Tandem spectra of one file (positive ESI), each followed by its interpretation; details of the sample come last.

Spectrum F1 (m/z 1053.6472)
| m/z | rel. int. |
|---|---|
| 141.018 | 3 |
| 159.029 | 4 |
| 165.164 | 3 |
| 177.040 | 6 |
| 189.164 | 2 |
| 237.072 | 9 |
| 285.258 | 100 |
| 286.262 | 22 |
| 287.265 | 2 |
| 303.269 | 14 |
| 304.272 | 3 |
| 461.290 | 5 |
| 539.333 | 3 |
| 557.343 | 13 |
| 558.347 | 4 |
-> Not annotated. Retention 306 s.

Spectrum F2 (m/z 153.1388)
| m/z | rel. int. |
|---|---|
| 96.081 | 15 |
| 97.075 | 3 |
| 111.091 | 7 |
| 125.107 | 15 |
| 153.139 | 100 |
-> Ion formula C9H17N2+; adduct and structure open. Class: Azepanes. Retention 729 s.
Peak formulas, by exact mass: m/z 96.081 C6H10N+ (C3H7N lost) | m/z 97.075 C5H9N2+ (C4H8 lost) | m/z 111.091 C6H11N2+ (C3H6 lost) | m/z 125.107 C7H13N2+ (C2H4 lost) | m/z 153.139 C9H17N2+ (precursor)

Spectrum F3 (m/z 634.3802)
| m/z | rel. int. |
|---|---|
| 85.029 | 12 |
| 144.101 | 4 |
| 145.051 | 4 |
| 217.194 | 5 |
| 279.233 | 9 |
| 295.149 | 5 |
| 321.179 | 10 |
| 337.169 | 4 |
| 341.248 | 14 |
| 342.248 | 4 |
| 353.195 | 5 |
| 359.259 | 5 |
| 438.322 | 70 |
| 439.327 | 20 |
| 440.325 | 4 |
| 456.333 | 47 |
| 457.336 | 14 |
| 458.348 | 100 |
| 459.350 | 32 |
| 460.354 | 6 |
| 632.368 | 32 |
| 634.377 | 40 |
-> Unknown. Retention 268 s.

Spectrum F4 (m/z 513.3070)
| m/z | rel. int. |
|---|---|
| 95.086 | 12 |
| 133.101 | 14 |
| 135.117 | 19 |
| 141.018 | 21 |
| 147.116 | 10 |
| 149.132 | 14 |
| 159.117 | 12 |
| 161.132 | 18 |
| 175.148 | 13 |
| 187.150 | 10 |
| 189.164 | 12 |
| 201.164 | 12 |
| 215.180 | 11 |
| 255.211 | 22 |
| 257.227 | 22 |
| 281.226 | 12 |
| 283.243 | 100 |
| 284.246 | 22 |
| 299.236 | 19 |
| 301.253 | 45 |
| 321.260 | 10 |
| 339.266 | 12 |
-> C27H45O9+; most likely C27H44O9 as [M+H]+. No structure assigned. Retention 288 s.
Peak formulas, by exact mass: m/z 95.086 C7H11+ | m/z 133.101 C10H13+ | m/z 135.117 C10H15+ | m/z 141.018 C6H5O4+ | m/z 147.116 C11H15+ | m/z 149.132 C11H17+ | m/z 159.117 C12H15+ | m/z 161.132 C12H17+ | m/z 175.148 C13H19+ | m/z 189.164 C14H21+ | m/z 201.164 C15H21+ | m/z 215.180 C16H23+ | m/z 255.211 C19H27+ | m/z 257.227 C19H29+ | m/z 281.226 C21H29+ | m/z 283.243 C21H31+ | m/z 299.236 C21H31O+ | m/z 301.253 C21H33O+

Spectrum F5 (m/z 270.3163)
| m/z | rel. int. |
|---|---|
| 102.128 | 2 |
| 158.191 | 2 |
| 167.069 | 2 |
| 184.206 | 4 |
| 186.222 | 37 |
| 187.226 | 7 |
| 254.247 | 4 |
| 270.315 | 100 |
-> Ion formula C18H40N+; adduct and structure open. Retention 730 s.
Peak formulas, by exact mass: m/z 102.128 C6H16N+ (C12H24 lost) | m/z 158.191 C10H24N+ (C8H16 lost) | m/z 184.206 C12H26N+ (C6H14 lost) | m/z 186.222 C12H28N+ (C6H12 lost) | m/z 270.315 C18H40N+ (precursor)

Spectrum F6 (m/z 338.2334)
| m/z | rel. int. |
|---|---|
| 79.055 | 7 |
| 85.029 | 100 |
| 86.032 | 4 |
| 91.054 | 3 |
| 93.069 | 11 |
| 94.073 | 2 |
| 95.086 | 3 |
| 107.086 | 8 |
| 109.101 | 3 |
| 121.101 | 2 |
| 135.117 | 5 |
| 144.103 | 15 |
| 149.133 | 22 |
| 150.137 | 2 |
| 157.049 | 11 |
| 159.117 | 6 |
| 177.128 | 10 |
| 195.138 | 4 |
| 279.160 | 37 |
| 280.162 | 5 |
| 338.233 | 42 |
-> Level 3: CAR 12:3 | C19H31NO4 | [M+H]+. Retention 272 s.
Peak formulas, by exact mass: m/z 79.055 C6H7+ | m/z 85.029 C4H5O2+ | m/z 93.069 C7H9+ | m/z 107.086 C8H11+ | m/z 135.117 C10H15+ | m/z 144.103 C7H14NO2+ (C12H18O2 lost) | m/z 149.133 C11H17+ (C8H15NO4 lost) | m/z 157.049 C7H9O4+ (C12H23N lost) | m/z 159.117 C12H15+ (C7H17NO4 lost) | m/z 177.128 C12H17O+ (C7H15NO3 lost) | m/z 195.138 C12H19O2+ (C7H13NO2 lost) | m/z 279.160 C16H23O4+ (C3H9N lost) | m/z 338.233 C19H32NO4+ (precursor)

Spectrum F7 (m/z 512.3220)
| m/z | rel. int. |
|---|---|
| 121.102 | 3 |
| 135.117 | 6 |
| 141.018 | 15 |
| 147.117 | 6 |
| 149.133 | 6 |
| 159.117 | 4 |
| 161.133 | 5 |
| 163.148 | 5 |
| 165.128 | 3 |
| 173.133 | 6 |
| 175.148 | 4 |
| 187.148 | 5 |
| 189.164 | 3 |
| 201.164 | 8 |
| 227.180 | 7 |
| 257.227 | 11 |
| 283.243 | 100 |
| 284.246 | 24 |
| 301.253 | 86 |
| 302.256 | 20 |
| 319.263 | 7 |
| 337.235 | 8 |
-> C27H46NO8+; most likely C27H42O8 as [M+NH4]+. No structure assigned. Class: Steroids and steroid derivatives. Retention 314 s.
Peak formulas, by exact mass: m/z 135.117 C10H15+ | m/z 141.018 C6H5O4+ | m/z 147.117 C11H15+ | m/z 149.133 C11H17+ | m/z 159.117 C12H15+ | m/z 161.133 C12H17+ | m/z 163.148 C12H19+ | m/z 173.133 C13H17+ | m/z 175.148 C13H19+ | m/z 187.148 C14H19+ | m/z 201.164 C15H21+ | m/z 227.180 C17H23+ | m/z 257.227 C19H29+ | m/z 283.243 C21H31+ | m/z 301.253 C21H33O+ | m/z 319.263 C21H35O2+ (C6H11NO6 lost)
Possible structures for C27H42O8 [M+NH4]+ (probability): CC(=O)C1CCC2C3CCC4CC(OC5OC(C(=O)O)C(O)C(O)C5O)CCC4(C)C3CCC12C (in silico): 19% | other: 81%

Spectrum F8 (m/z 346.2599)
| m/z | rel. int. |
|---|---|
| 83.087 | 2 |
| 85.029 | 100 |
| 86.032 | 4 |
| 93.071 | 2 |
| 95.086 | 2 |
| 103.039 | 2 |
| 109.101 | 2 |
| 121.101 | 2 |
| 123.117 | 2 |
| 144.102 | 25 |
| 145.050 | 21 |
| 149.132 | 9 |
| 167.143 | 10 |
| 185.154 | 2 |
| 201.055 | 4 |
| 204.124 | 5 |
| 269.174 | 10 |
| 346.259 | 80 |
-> [M+H]+ of CAR 11:0;O, C18H35NO5 (rule-based lipid annotation). The places of the oxygens and of any double bond are not determined. Retention 267 s.
Peak formulas, by exact mass: m/z 85.029 C4H5O2+ | m/z 144.102 C7H14NO2+ | m/z 145.050 C6H9O4+ | m/z 149.132 C11H17+ (C7H19NO5 lost) | m/z 167.143 C11H19O+ (C7H17NO4 lost) | m/z 204.124 C9H18NO4+ (C9H18O lost) | m/z 269.174 C15H25O4+ (C3H11NO lost) | m/z 346.259 C18H36NO5+ (precursor)

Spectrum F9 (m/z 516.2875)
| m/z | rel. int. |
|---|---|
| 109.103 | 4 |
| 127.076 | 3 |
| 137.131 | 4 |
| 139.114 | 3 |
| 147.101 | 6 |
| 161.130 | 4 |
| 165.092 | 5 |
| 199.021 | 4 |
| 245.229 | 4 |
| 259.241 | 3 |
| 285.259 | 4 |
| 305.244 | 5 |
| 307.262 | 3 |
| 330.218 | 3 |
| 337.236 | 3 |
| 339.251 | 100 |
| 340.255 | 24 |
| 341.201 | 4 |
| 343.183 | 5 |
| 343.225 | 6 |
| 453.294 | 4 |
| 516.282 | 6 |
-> No annotation. Retention 332 s.

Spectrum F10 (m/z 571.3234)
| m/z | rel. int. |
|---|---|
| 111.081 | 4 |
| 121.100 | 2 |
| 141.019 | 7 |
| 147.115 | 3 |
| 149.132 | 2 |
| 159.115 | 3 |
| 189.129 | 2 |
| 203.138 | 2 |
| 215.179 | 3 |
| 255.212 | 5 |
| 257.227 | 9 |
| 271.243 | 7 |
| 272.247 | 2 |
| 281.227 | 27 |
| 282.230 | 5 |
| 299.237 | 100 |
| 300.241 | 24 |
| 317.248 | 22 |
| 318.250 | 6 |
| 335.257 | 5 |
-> No confident match or formula. Retention 299 s.

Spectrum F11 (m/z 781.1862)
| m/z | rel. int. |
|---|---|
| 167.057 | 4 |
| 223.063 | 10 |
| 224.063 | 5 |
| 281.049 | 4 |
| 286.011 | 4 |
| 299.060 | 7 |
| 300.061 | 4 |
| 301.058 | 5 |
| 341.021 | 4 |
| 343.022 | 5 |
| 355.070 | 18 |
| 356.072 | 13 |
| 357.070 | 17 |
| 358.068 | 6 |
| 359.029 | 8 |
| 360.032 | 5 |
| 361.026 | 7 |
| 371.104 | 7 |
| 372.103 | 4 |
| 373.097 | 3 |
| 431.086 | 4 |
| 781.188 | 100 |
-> Unknown. Retention 605 s.

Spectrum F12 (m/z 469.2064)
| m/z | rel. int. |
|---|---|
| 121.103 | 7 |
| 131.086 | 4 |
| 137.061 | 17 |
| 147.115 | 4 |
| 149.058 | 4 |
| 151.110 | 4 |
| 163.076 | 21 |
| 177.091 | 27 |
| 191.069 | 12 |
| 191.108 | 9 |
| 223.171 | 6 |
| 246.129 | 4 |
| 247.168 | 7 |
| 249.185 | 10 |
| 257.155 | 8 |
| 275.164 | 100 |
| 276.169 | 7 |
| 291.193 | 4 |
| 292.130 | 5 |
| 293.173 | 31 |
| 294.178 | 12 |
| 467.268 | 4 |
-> No confident match or formula. Retention 298 s.

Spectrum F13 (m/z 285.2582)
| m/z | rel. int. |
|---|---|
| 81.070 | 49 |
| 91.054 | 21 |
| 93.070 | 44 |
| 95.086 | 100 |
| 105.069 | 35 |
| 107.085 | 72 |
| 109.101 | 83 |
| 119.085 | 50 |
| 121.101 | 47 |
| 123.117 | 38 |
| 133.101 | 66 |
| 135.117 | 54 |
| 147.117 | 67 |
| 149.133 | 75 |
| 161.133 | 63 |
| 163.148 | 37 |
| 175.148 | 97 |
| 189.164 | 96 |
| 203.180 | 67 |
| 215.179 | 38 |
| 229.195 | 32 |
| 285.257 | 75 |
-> Ion formula C21H33+; adduct and structure open. May be an in-source fragment. Retention 305 s.
Peak formulas, by exact mass: m/z 81.070 C6H9+ | m/z 91.054 C7H7+ (C14H26 lost) | m/z 93.070 C7H9+ (C14H24 lost) | m/z 95.086 C7H11+ (C14H22 lost) | m/z 105.069 C8H9+ (C13H24 lost) | m/z 107.085 C8H11+ (C13H22 lost) | m/z 109.101 C8H13+ (C13H20 lost) | m/z 119.085 C9H11+ (C12H22 lost) | m/z 121.101 C9H13+ (C12H20 lost) | m/z 123.117 C9H15+ (C12H18 lost) | m/z 133.101 C10H13+ (C11H20 lost) | m/z 135.117 C10H15+ (C11H18 lost) | m/z 147.117 C11H15+ (C10H18 lost) | m/z 149.133 C11H17+ (C10H16 lost) | m/z 161.133 C12H17+ (C9H16 lost) | m/z 163.148 C12H19+ (C9H14 lost) | m/z 175.148 C13H19+ (C8H14 lost) | m/z 189.164 C14H21+ (C7H12 lost) | m/z 203.180 C15H23+ (C6H10 lost) | m/z 215.179 C16H23+ (C5H10 lost) | m/z 229.195 C17H25+ (C4H8 lost) | m/z 285.257 C21H33+ (precursor)

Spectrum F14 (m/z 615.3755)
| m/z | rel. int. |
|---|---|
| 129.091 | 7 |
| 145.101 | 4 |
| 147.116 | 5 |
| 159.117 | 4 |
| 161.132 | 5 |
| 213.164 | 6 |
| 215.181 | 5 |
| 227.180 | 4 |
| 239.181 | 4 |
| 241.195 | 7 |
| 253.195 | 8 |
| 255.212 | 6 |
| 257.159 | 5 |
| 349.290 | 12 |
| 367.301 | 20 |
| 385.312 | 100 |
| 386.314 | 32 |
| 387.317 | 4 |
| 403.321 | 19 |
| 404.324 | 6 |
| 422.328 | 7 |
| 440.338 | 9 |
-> C32H55O11+; most likely C32H54O11 as [M+H]+. No structure assigned. Retention 285 s.
Peak formulas, by exact mass: m/z 129.091 C7H13O2+ | m/z 145.101 C11H13+ | m/z 147.116 C11H15+ | m/z 159.117 C12H15+ | m/z 161.132 C12H17+ | m/z 213.164 C16H21+ | m/z 227.180 C17H23+ | m/z 241.195 C18H25+ | m/z 253.195 C19H25+ | m/z 255.212 C19H27+ | m/z 385.312 C26H41O2+ | m/z 403.321 C26H43O3+

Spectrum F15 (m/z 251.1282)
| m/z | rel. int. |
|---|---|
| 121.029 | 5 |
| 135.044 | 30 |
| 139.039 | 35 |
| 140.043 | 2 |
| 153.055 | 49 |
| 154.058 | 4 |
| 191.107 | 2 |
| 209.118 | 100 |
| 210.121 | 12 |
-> Ion formula C14H19O4+; adduct and structure open. Retention 286 s.
Peak formulas, by exact mass: m/z 121.029 C7H5O2+ (C7H14O2 lost) | m/z 135.044 C8H7O2+ (C6H12O2 lost) | m/z 139.039 C7H7O3+ (C7H12O lost) | m/z 153.055 C8H9O3+ (C6H10O lost) | m/z 209.118 C12H17O3+ (C2H2O lost)

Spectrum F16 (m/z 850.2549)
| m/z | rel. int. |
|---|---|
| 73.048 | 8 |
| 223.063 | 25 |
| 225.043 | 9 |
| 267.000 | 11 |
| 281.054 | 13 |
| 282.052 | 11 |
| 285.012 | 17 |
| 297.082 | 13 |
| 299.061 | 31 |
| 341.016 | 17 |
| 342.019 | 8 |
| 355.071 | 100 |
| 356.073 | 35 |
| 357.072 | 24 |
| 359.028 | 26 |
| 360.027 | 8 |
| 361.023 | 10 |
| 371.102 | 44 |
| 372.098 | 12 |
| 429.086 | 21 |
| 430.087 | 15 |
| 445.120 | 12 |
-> Unknown. Retention 635 s.

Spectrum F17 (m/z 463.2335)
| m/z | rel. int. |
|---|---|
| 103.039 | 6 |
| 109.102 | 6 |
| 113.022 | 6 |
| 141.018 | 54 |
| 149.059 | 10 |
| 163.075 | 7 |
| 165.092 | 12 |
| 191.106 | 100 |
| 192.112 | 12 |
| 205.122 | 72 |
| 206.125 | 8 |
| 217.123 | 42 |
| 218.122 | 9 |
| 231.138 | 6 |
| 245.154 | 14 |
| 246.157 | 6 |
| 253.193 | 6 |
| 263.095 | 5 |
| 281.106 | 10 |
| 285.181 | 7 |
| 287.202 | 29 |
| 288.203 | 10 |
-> Ion formula C25H35O8+; adduct and structure open. Retention 329 s.
Peak formulas, by exact mass: m/z 103.039 C4H7O3+ | m/z 141.018 C6H5O4+ | m/z 149.059 C9H9O2+ | m/z 163.075 C10H11O2+ | m/z 191.106 C12H15O2+ | m/z 205.122 C13H17O2+ | m/z 217.123 C14H17O2+ | m/z 231.138 C15H19O2+ | m/z 245.154 C16H21O2+ | m/z 287.202 C19H27O2+ (C6H8O6 lost)

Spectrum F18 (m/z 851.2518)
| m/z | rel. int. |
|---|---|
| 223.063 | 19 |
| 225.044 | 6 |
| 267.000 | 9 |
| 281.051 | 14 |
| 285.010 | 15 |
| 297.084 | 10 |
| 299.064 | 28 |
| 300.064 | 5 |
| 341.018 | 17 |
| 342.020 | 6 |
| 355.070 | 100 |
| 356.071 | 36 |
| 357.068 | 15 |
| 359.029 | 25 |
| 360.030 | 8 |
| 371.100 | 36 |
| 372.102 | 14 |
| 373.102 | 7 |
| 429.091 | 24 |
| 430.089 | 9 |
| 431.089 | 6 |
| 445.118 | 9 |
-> Not annotated. Retention 631 s.

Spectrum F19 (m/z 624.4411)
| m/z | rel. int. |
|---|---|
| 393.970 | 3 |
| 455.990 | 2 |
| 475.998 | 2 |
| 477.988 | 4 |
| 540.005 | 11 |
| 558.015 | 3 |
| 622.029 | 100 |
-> Unknown. Retention 370 s.

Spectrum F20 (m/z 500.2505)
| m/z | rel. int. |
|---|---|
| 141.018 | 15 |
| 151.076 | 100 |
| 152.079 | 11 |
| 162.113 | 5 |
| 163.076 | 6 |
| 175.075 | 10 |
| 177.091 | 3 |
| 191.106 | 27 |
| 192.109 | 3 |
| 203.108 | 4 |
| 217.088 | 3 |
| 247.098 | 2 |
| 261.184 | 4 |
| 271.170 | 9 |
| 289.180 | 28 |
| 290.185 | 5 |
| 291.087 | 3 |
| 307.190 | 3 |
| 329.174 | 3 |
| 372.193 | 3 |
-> C24H38NO10+; most likely C24H34O10 as [M+NH4]+. No structure assigned. Retention 274 s.
Peak formulas, by exact mass: m/z 141.018 C6H5O4+ | m/z 151.076 C9H11O2+ | m/z 162.113 C7H16NO3+ | m/z 163.076 C10H11O2+ | m/z 175.075 C11H11O2+ | m/z 191.106 C12H15O2+ | m/z 261.184 C17H25O2+ | m/z 271.170 C18H23O2+ | m/z 289.180 C18H25O3+

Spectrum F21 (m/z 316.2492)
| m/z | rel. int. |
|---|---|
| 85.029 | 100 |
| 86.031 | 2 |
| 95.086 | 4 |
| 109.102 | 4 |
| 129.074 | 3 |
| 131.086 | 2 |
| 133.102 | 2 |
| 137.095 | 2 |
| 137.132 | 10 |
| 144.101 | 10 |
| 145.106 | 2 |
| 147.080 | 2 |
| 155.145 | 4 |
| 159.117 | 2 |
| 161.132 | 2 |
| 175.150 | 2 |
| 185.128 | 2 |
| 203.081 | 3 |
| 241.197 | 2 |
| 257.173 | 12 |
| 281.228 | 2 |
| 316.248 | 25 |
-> acylcarnitine; CAR 10:0; C17H33NO4; [M+H]+. Retention 282 s.
Peak formulas, by exact mass: m/z 85.029 C4H5O2+ | m/z 137.132 C10H17+ (C7H17NO4 lost) | m/z 316.248 C17H34NO4+ (precursor)

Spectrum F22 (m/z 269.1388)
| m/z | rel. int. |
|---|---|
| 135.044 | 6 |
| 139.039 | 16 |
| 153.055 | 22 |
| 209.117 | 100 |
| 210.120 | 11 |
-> C14H21O5+; most likely C14H20O5 as [M+H]+. No structure assigned. Retention 286 s.
Peak formulas, by exact mass: m/z 135.044 C8H7O2+ (C6H14O3 lost) | m/z 139.039 C7H7O3+ (C7H14O2 lost) | m/z 153.055 C8H9O3+ (C6H12O2 lost) | m/z 209.117 C12H17O3+ (C2H4O2 lost)
Possible structures for C14H20O5 [M+H]+ (probability): CCCCCc1oc(CCC(=O)O)c(C(=O)O)c1C: 59% | other: 41%

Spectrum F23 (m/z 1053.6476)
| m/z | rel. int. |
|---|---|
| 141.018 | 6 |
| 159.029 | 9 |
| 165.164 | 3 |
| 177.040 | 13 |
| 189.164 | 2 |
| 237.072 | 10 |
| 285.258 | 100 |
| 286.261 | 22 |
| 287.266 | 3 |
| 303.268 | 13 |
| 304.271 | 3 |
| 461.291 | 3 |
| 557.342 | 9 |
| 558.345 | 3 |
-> No confident match or formula. Retention 308 s.

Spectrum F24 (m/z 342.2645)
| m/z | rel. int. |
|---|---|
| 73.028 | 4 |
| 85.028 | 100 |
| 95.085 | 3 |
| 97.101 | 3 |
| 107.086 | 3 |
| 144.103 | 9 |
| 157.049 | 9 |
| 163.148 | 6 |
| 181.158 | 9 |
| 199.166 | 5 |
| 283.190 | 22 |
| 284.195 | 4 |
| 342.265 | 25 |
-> CAR 12:1, C19H35NO4, [M+H]+; acylcarnitine by its class-specific fragments. Retention 317 s.
Peak formulas, by exact mass: m/z 73.028 C3H5O2+ | m/z 85.028 C4H5O2+ | m/z 144.103 C7H14NO2+ (C12H22O2 lost) | m/z 157.049 C7H9O4+ (C12H27N lost) | m/z 163.148 C12H19+ (C7H17NO4 lost) | m/z 181.158 C12H21O+ (C7H15NO3 lost) | m/z 283.190 C16H27O4+ (C3H9N lost) | m/z 342.265 C19H36NO4+ (precursor)

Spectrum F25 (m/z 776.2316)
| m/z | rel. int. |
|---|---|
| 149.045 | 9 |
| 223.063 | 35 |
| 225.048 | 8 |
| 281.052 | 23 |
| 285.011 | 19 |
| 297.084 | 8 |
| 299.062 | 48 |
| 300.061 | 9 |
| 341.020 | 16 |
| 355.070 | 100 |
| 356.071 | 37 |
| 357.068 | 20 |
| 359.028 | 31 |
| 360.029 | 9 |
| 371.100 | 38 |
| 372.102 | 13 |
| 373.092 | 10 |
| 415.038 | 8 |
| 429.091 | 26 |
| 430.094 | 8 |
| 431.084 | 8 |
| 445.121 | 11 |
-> Not annotated. Retention 605 s.

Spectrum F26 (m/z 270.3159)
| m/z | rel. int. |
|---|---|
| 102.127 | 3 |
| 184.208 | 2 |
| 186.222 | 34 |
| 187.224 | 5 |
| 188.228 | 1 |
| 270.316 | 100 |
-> Ion formula C18H40N+; adduct and structure open. Retention 371 s.
Peak formulas, by exact mass: m/z 102.127 C6H16N+ (C12H24 lost) | m/z 186.222 C12H28N+ (C6H12 lost) | m/z 270.316 C18H40N+ (precursor)

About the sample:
Source: Homo sapiens
Mass spectrometer: maXis
Preparation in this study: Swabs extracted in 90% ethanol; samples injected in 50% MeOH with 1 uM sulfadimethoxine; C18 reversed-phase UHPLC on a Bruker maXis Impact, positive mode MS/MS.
Sample: material: urine; treatment: after probiotic supplement; method: C18 RP-UHPLC, positive, Bruker maXis Impact; clinical group: pregnant
Study: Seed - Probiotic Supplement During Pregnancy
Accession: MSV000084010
